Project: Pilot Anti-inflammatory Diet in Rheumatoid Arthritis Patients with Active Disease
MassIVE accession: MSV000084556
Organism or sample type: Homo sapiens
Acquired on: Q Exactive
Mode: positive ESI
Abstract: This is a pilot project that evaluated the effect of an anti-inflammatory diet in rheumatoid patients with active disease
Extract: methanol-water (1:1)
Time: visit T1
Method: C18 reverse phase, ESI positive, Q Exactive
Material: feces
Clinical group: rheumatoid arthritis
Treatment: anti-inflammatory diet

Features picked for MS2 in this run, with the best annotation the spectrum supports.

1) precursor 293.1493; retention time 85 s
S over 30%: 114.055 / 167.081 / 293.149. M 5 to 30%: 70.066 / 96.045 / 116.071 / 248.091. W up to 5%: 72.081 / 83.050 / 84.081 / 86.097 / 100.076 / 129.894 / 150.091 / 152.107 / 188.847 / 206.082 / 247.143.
The ion is C15H21N2O4+. Likely class: Carboxylic acids and derivatives.
Fragment ions: 70.066 C4H8N+; 72.081 C4H10N+; 83.050 C5H7O+; 84.081 C5H10N+; 86.097 C5H12N+; 96.045 C5H6NO+ (loss of C10H15NO3); 100.076 C5H10NO+ (loss of C10H11NO3); 114.055 C5H8NO2+ (loss of C10H13NO2); 116.071 C5H10NO2+ (loss of C10H11NO2); 150.091 C9H12NO+ (loss of C6H9NO3); 152.107 C9H14NO+ (loss of C6H7NO3); 167.081 C8H11N2O2+ (loss of C7H10O2); 206.082 C11H12NO3+ (loss of C4H9NO); 293.149 precursor
Candidates for C15H20N2O4 [M+H]+, with the chance of each: O=C(O)C1CCCN1C(=O)CCCCn1ccccc1=O (18%); not listed (82%)

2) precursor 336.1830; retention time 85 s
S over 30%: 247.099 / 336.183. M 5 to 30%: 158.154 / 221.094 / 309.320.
Best structure, with high confidence: Hydroxychloroquine, CCN(CCO)CCCC(C)Nc1ccnc2cc(Cl)ccc12 (C18H26ClN3O, [M+H]+). Likely class: Quinolines and derivatives.
Fragment ions: 158.154 C9H20NO+ (loss of C9H7ClN2); 247.099 C14H16ClN2+ (loss of C4H11NO); 336.183 precursor
Candidates for C18H26ClN3O [M+H]+, with the chance of each: Hydroxychloroquine, CCN(CCO)CCCC(C)Nc1ccnc2cc(Cl)ccc12 (90%); not listed (10%)

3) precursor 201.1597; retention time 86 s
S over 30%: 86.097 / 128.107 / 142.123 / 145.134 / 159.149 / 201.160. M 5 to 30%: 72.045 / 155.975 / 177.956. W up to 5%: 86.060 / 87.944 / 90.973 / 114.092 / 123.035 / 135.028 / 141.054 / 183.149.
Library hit: CCC(=O)NCCCCCNC(C)=O; C10H20N2O2; [M+H]+.
Fragment ions: 72.045 C3H6NO+ (loss of C7H15NO); 86.060 C4H8NO+ (loss of C6H13NO); 86.097 C5H12N+ (loss of C5H9NO2); 114.092 C6H12NO+ (loss of C4H9NO); 128.107 C7H14NO+ (loss of C3H7NO); 142.123 C8H16NO+ (loss of C2H5NO); 145.134 C7H17N2O+ (loss of C3H4O); 159.149 C8H19N2O+ (loss of C2H2O); 183.149 C10H19N2O+ (loss of H2O); 201.160 precursor

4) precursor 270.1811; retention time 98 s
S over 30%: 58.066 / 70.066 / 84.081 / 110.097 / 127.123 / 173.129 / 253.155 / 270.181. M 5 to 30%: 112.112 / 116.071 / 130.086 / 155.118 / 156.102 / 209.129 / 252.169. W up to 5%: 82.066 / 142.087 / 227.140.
Likely formula C13H23N3O3 ([M+H]+, ion C13H24N3O3+). Likely class: Carboxylic acids and derivatives.
Fragment ions: 58.066 C3H8N+; 70.066 C4H8N+; 82.066 C5H8N+ (loss of C8H16N2O3); 84.081 C5H10N+ (loss of C8H14N2O3); 110.097 C7H12N+ (loss of C6H12N2O3); 112.112 C7H14N+ (loss of C6H10N2O3); 116.071 C5H10NO2+ (loss of C8H14N2O); 127.123 C7H15N2+ (loss of C6H9NO3); 130.086 C6H12NO2+ (loss of C7H12N2O); 142.087 C7H12NO2+ (loss of C6H12N2O); 155.118 C8H15N2O+ (loss of C5H9NO2); 156.102 C8H14NO2+ (loss of C5H10N2O); 173.129 C8H17N2O2+ (loss of C5H7NO); 209.129 C11H17N2O2+ (loss of C2H7NO); 227.140 C11H19N2O3+ (loss of C2H5N); 253.155 C13H21N2O3+ (loss of NH3); 270.181 precursor

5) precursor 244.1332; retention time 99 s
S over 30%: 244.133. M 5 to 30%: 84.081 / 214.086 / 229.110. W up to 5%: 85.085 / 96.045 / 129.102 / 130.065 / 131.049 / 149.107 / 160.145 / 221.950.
The ion is C15H18NO2+.
Fragment ions: 84.081 C5H10N+ (loss of C10H8O2); 131.049 C9H7O+ (loss of C6H11NO); 214.086 C13H12NO2+ (loss of C2H6); 229.110 C14H15NO2+•; 244.133 precursor
Candidates for C15H17NO2 [M+H]+, with the chance of each: 4-methoxy-N-(4-methoxyphenyl)-N-methylaniline, COc1ccc(N(C)c2ccc(OC)cc2)cc1 (17%); not listed (83%)

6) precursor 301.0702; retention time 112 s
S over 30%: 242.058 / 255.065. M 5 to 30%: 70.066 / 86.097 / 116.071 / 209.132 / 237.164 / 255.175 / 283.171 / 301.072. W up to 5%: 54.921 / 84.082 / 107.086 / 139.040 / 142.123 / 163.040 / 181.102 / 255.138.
The ion is C16H13O6+.
Fragment ions: 242.058 C14H10O4+•; 255.065 C15H11O4+ (loss of CH2O2); 301.072 precursor

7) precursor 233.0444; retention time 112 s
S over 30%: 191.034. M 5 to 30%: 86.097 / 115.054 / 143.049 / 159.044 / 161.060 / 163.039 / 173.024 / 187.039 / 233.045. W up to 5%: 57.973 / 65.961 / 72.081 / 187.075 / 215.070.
The ion is C12H9O5+.
Fragment ions: 115.054 C9H7+ (loss of C3H2O5); 143.049 C10H7O+ (loss of C2H2O4); 159.044 C10H7O2+ (loss of C2H2O3); 161.060 C10H9O2+ (loss of C2O3); 163.039 C9H7O3+ (loss of C3H2O2); 187.039 C11H7O3+ (loss of CH2O2); 191.034 C10H7O4+ (loss of C2H2O); 233.045 precursor

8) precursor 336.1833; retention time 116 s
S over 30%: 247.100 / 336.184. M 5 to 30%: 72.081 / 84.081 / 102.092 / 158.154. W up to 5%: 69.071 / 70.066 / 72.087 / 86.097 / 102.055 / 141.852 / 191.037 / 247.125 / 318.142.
Neutral formula C18H26ClN3O ([M+H]+); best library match Hydroxychloroquine, SMILES CCN(CCO)CCCC(C)Nc1ccnc2cc(Cl)ccc12. Class: Quinolines and derivatives.
Fragment ions: 69.071 C5H9+; 84.081 C5H10N+; 102.092 C5H12NO+; 158.154 C9H20NO+ (loss of C9H7ClN2); 191.037 C10H8ClN2+ (loss of C8H19NO); 247.100 C14H16ClN2+ (loss of C4H11NO); 336.184 precursor

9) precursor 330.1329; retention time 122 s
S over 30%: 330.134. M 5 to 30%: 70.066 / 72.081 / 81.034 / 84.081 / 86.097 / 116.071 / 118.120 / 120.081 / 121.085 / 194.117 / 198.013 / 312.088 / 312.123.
Best ion formula, uncertain: C18H20NO5+.
Fragment ions: 70.066 C4H8N+; 72.081 C4H10N+; 81.034 C5H5O+; 84.081 C5H10N+; 86.097 C5H12N+; 116.071 C5H10NO2+; 120.081 C8H10N+; 194.117 C11H16NO2+ (loss of C7H4O3); 312.123 C18H18NO4+ (loss of H2O); 330.134 precursor

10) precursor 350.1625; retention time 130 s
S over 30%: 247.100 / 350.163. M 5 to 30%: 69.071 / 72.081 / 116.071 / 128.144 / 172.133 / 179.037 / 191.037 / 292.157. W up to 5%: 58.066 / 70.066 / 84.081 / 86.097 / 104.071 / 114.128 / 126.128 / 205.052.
Likely formula C18H24ClN3O2 ([M+H]+, ion C18H25ClN3O2+). Likely class: Quinolines and derivatives.
Fragment ions: 69.071 C5H9+; 72.081 C4H10N+; 116.071 C5H10NO2+; 128.144 C8H18N+; 172.133 C9H18NO2+ (loss of C9H7ClN2); 179.037 C9H8ClN2+ (loss of C9H17NO2); 191.037 C10H8ClN2+ (loss of C8H17NO2); 247.100 C14H16ClN2+ (loss of C4H9NO2); 292.157 C16H23ClN3+ (loss of C2H2O2); 350.163 precursor
Candidates for C18H24ClN3O2 [M+H]+, with the chance of each: CCN(CCCC(C)Nc1ccnc2cc(Cl)ccc12)CC(=O)O (in silico) (19%); not listed (81%)

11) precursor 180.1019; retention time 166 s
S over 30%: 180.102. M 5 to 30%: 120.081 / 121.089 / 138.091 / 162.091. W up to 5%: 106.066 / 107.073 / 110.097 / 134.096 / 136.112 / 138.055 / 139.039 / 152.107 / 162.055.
The ion is C10H14NO2+. Possibly formed in the source.
Fragment ions: 110.097 C7H12N+ (loss of C3H2O2); 120.081 C8H10N+ (loss of C2H4O2); 121.089 C8H11N+•; 134.096 C9H12N+ (loss of CH2O2); 136.112 C9H14N+ (loss of CO2); 138.091 C8H12NO+ (loss of C2H2O); 152.107 C9H14NO+ (loss of CO); 162.091 C10H12NO+ (loss of H2O); 180.102 precursor

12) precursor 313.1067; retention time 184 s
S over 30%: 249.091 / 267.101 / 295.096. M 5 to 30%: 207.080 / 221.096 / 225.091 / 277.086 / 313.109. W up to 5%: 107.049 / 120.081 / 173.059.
Likely formula C18H16O5 ([M+H]+, ion C18H17O5+).
Fragment ions: 207.080 C15H11O+ (loss of C3H6O4); 221.096 C16H13O+ (loss of C2H4O4); 225.091 C15H13O2+ (loss of C3H4O3); 249.091 C17H13O2+ (loss of CH2O2 + H2O); 267.101 C17H15O3+ (loss of CH2O2); 277.086 C18H13O3+ (loss of 2 H2O); 295.096 C18H15O4+ (loss of H2O); 313.109 precursor

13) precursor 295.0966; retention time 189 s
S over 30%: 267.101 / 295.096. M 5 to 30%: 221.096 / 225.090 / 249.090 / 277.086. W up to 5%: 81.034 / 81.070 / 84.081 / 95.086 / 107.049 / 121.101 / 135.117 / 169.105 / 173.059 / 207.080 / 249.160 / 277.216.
The ion is C18H15O4+.
Fragment ions: 107.049 C7H7O+ (loss of C11H8O3); 173.059 C11H9O2+ (loss of C7H6O2); 207.080 C15H11O+ (loss of C3H4O3); 221.096 C16H13O+ (loss of C2H2O3); 249.090 C17H13O2+ (loss of CH2O2); 267.101 C17H15O3+ (loss of CO); 277.086 C18H13O3+ (loss of H2O); 295.096 precursor

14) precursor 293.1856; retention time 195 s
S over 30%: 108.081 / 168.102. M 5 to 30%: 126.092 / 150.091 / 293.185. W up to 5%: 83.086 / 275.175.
The ion is C16H25N2O3+.
Fragment ions: 83.086 C6H11+; 108.081 C7H10N+ (loss of C9H15NO3); 126.092 C7H12NO+ (loss of C9H13NO2); 150.091 C9H12NO+ (loss of C7H13NO2); 168.102 C9H14NO2+ (loss of C7H11NO); 293.185 precursor

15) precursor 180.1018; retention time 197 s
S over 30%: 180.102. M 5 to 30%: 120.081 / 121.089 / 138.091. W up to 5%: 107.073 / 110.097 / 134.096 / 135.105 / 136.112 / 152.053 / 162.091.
The ion is C10H14NO2+.
Fragment ions: 110.097 C7H12N+ (loss of C3H2O2); 120.081 C8H10N+ (loss of C2H4O2); 121.089 C8H11N+•; 134.096 C9H12N+ (loss of CH2O2); 136.112 C9H14N+ (loss of CO2); 138.091 C8H12NO+ (loss of C2H2O); 162.091 C10H12NO+ (loss of H2O); 180.102 precursor

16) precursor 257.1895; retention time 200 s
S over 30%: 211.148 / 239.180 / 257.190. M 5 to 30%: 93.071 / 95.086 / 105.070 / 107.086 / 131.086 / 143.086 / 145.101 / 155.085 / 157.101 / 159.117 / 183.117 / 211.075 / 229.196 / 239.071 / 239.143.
The ion is C18H25O+.
Fragment ions: 93.071 C7H9+ (loss of C11H16O); 95.086 C7H11+ (loss of C11H14O); 105.070 C8H9+ (loss of C10H16O); 107.086 C8H11+ (loss of C10H14O); 131.086 C10H11+ (loss of C8H14O); 143.086 C11H11+ (loss of C7H14O); 145.101 C11H13+ (loss of C7H12O); 155.085 C12H11+ (loss of C6H14O); 157.101 C12H13+ (loss of C6H12O); 159.117 C12H15+ (loss of C6H10O); 183.117 C14H15+ (loss of C4H10O); 211.148 C16H19+ (loss of C2H6O); 229.196 C17H25+ (loss of CO); 239.180 C18H23+ (loss of H2O); 257.190 precursor

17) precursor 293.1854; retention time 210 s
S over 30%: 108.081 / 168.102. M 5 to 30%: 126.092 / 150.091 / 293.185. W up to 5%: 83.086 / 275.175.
The ion is C16H25N2O3+.
Fragment ions: 108.081 C7H10N+ (loss of C9H15NO3); 126.092 C7H12NO+ (loss of C9H13NO2); 150.091 C9H12NO+ (loss of C7H13NO2); 168.102 C9H14NO2+ (loss of C7H11NO); 275.175 C16H23N2O2+ (loss of H2O); 293.185 precursor

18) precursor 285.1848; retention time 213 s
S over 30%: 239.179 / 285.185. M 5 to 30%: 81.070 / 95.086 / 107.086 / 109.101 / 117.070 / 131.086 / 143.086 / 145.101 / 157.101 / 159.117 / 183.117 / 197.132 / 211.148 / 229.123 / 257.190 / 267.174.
The ion is C19H25O2+.
Fragment ions: 81.070 C6H9+; 95.086 C7H11+ (loss of C12H14O2); 107.086 C8H11+ (loss of C11H14O2); 109.101 C8H13+ (loss of C11H12O2); 117.070 C9H9+ (loss of C10H16O2); 131.086 C10H11+ (loss of C9H14O2); 143.086 C11H11+ (loss of C8H14O2); 145.101 C11H13+ (loss of C8H12O2); 157.101 C12H13+ (loss of C7H12O2); 159.117 C12H15+ (loss of C7H10O2); 183.117 C14H15+ (loss of C5H10O2); 197.132 C15H17+ (loss of C4H8O2); 211.148 C16H19+ (loss of C3H6O2); 229.123 C15H17O2+ (loss of C4H8); 239.179 C18H23+ (loss of CH2O2); 257.190 C18H25O+ (loss of CO); 267.174 C19H23O+ (loss of H2O); 285.185 precursor

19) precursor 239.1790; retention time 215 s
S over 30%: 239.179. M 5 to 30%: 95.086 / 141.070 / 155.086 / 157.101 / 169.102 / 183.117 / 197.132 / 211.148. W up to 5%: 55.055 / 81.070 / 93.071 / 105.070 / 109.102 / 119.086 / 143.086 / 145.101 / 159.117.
The ion is C18H23+.
Fragment ions: 55.055 C4H7+ (loss of C14H16); 81.070 C6H9+ (loss of C12H14); 93.071 C7H9+ (loss of C11H14); 95.086 C7H11+ (loss of C11H12); 105.070 C8H9+ (loss of C10H14); 109.102 C8H13+ (loss of C10H10); 119.086 C9H11+ (loss of C9H12); 141.070 C11H9+ (loss of C7H14); 143.086 C11H11+ (loss of C7H12); 145.101 C11H13+ (loss of C7H10); 155.086 C12H11+ (loss of C6H12); 157.101 C12H13+ (loss of C6H10); 159.117 C12H15+ (loss of C6H8); 169.102 C13H13+ (loss of C5H10); 183.117 C14H15+ (loss of C4H8); 197.132 C15H17+ (loss of C3H6); 211.148 C16H19+ (loss of C2H4); 239.179 precursor

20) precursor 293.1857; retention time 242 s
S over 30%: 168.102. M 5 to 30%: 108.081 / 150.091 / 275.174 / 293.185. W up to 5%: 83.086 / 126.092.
The ion is C16H25N2O3+.
Fragment ions: 108.081 C7H10N+ (loss of C9H15NO3); 150.091 C9H12NO+ (loss of C7H13NO2); 168.102 C9H14NO2+ (loss of C7H11NO); 293.185 precursor

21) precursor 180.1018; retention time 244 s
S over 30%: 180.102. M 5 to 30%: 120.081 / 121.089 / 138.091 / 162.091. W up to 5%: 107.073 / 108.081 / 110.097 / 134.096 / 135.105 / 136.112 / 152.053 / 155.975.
The ion is C10H14NO2+.
Fragment ions: 108.081 C7H10N+ (loss of C3H4O2); 110.097 C7H12N+ (loss of C3H2O2); 120.081 C8H10N+ (loss of C2H4O2); 121.089 C8H11N+•; 134.096 C9H12N+ (loss of CH2O2); 136.112 C9H14N+ (loss of CO2); 138.091 C8H12NO+ (loss of C2H2O); 162.091 C10H12NO+ (loss of H2O); 180.102 precursor

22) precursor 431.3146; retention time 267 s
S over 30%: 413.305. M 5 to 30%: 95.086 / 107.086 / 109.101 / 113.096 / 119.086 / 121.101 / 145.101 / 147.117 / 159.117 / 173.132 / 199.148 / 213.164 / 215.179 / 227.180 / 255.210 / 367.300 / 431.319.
The ion is C27H43O4+. Likely class: Steroids and steroid derivatives.
Fragment ions: 95.086 C7H11+; 107.086 C8H11+; 109.101 C8H13+; 113.096 C7H13O+; 119.086 C9H11+; 121.101 C9H13+; 145.101 C11H13+; 147.117 C11H15+; 159.117 C12H15+; 173.132 C13H17+; 199.148 C15H19+; 213.164 C16H21+; 215.179 C16H23+; 227.180 C17H23+; 255.210 C19H27+ (loss of C8H16O4); 367.300 C26H39O+ (loss of CH2O2 + H2O); 413.305 C27H41O3+ (loss of H2O); 431.319 precursor

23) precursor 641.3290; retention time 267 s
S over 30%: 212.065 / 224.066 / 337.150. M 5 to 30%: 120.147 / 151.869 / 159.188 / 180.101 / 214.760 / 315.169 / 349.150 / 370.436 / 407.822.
Unknown.

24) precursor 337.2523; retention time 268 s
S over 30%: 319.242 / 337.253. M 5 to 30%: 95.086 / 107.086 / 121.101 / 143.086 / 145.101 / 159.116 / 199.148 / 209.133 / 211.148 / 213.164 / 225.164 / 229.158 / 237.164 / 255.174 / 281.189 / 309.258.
The ion is C24H33O+.
Fragment ions: 95.086 C7H11+; 107.086 C8H11+; 121.101 C9H13+; 143.086 C11H11+ (loss of C13H22O); 145.101 C11H13+ (loss of C13H20O); 159.116 C12H15+ (loss of C12H18O); 199.148 C15H19+ (loss of C9H14O); 209.133 C16H17+ (loss of C8H16O); 211.148 C16H19+ (loss of C8H14O); 213.164 C16H21+ (loss of C8H12O); 225.164 C17H21+ (loss of C7H12O); 229.158 C16H21O+ (loss of C8H12); 237.164 C18H21+ (loss of C6H12O); 255.174 C18H23O+ (loss of C6H10); 309.258 C23H33+ (loss of CO); 319.242 C24H31+ (loss of H2O); 337.253 precursor

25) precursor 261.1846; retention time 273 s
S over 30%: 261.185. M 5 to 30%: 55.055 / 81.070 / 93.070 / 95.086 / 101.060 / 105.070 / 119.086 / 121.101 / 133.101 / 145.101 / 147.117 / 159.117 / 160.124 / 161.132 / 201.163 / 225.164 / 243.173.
The ion is C17H25O2+.
Fragment ions: 55.055 C4H7+; 81.070 C6H9+ (loss of C11H16O2); 93.070 C7H9+ (loss of C10H16O2); 95.086 C7H11+ (loss of C10H14O2); 101.060 C5H9O2+ (loss of C12H16); 105.070 C8H9+ (loss of C9H16O2); 119.086 C9H11+ (loss of C8H14O2); 121.101 C9H13+ (loss of C8H12O2); 133.101 C10H13+ (loss of C7H12O2); 145.101 C11H13+ (loss of C6H12O2); 147.117 C11H15+ (loss of C6H10O2); 159.117 C12H15+ (loss of C5H10O2); 160.124 C12H16+•; 161.132 C12H17+ (loss of C5H8O2); 201.163 C15H21+ (loss of C2H4O2); 225.164 C17H21+ (loss of 2 H2O); 261.185 precursor

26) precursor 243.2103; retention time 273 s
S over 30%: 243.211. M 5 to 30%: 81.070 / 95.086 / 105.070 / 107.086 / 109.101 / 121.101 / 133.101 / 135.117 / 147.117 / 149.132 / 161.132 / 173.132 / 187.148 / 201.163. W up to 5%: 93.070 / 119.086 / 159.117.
The ion is C18H27+.
Fragment ions: 81.070 C6H9+ (loss of C12H18); 93.070 C7H9+ (loss of C11H18); 95.086 C7H11+ (loss of C11H16); 105.070 C8H9+ (loss of C10H18); 107.086 C8H11+ (loss of C10H16); 109.101 C8H13+ (loss of C10H14); 119.086 C9H11+ (loss of C9H16); 121.101 C9H13+ (loss of C9H14); 133.101 C10H13+ (loss of C8H14); 135.117 C10H15+ (loss of C8H12); 147.117 C11H15+ (loss of C7H12); 149.132 C11H17+ (loss of C7H10); 159.117 C12H15+ (loss of C6H12); 161.132 C12H17+ (loss of C6H10); 173.132 C13H17+ (loss of C5H10); 187.148 C14H19+ (loss of C4H8); 201.163 C15H21+ (loss of C3H6); 243.211 precursor

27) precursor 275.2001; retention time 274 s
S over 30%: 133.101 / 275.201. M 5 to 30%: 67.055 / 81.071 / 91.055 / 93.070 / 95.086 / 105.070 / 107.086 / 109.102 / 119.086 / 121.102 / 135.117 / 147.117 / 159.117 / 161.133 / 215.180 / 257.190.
The ion is C18H27O2+. Likely class: Fatty Acyls.
Fragment ions: 67.055 C5H7+; 81.071 C6H9+ (loss of C12H18O2); 91.055 C7H7+ (loss of C11H20O2); 93.070 C7H9+ (loss of C11H18O2); 95.086 C7H11+ (loss of C11H16O2); 105.070 C8H9+ (loss of C10H18O2); 107.086 C8H11+ (loss of C10H16O2); 109.102 C8H13+ (loss of C10H14O2); 119.086 C9H11+ (loss of C9H16O2); 121.102 C9H13+ (loss of C9H14O2); 133.101 C10H13+ (loss of C8H14O2); 135.117 C10H15+ (loss of C8H12O2); 147.117 C11H15+ (loss of C7H12O2); 159.117 C12H15+ (loss of C6H12O2); 161.133 C12H17+ (loss of C6H10O2); 215.180 C16H23+ (loss of C2H4O2); 257.190 C18H25O+ (loss of H2O); 275.201 precursor

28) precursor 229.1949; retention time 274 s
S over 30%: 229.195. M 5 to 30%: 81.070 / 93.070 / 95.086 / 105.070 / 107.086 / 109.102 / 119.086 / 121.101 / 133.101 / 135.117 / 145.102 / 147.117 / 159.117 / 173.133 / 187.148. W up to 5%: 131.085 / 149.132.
The ion is C17H25+.
Fragment ions: 81.070 C6H9+ (loss of C11H16); 93.070 C7H9+ (loss of C10H16); 95.086 C7H11+ (loss of C10H14); 105.070 C8H9+ (loss of C9H16); 107.086 C8H11+ (loss of C9H14); 109.102 C8H13+ (loss of C9H12); 119.086 C9H11+ (loss of C8H14); 121.101 C9H13+ (loss of C8H12); 131.085 C10H11+ (loss of C7H14); 133.101 C10H13+ (loss of C7H12); 135.117 C10H15+ (loss of C7H10); 145.102 C11H13+ (loss of C6H12); 147.117 C11H15+ (loss of C6H10); 149.132 C11H17+ (loss of C6H8); 159.117 C12H15+ (loss of C5H10); 173.133 C13H17+ (loss of C4H8); 187.148 C14H19+ (loss of C3H6); 229.195 precursor

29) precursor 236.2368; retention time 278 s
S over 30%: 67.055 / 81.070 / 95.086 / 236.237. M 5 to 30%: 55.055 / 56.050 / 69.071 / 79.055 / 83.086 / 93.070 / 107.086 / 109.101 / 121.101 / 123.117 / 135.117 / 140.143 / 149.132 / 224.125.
The ion is C16H30N+.
Fragment ions: 55.055 C4H7+ (loss of C12H23N); 56.050 C3H6N+ (loss of C13H24); 67.055 C5H7+ (loss of C11H23N); 69.071 C5H9+ (loss of C11H21N); 79.055 C6H7+ (loss of C10H23N); 81.070 C6H9+ (loss of C10H21N); 83.086 C6H11+ (loss of C10H19N); 93.070 C7H9+ (loss of C9H21N); 95.086 C7H11+ (loss of C9H19N); 107.086 C8H11+ (loss of C8H19N); 109.101 C8H13+ (loss of C8H17N); 121.101 C9H13+ (loss of C7H17N); 123.117 C9H15+ (loss of C7H15N); 135.117 C10H15+ (loss of C6H15N); 140.143 C9H18N+ (loss of C7H12); 149.132 C11H17+ (loss of C5H13N); 236.237 precursor
